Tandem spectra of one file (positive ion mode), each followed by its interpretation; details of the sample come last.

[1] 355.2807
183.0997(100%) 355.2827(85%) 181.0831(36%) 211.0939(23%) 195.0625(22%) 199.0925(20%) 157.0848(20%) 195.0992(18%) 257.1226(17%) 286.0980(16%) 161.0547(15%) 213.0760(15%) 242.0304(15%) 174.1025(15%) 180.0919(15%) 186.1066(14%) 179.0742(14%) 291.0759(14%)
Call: No confident match or formula. Observed at 67 s.

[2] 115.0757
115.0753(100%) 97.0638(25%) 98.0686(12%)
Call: Composition C6H11O2+; not identified further. Possibly formed in the source. Observed at 149 s.

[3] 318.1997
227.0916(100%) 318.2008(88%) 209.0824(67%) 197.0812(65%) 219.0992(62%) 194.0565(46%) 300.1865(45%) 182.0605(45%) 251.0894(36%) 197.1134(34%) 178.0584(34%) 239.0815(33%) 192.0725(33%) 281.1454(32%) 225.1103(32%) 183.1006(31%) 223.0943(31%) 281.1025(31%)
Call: Unassigned. Observed at 150 s.

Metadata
Listed for the study as a whole: Homo sapiens, environmental samples
Mass spectrometer: maXis
Preparation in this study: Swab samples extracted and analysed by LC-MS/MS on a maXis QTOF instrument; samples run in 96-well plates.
Material: house floor surface
Project: Amazon skin and environmental samples
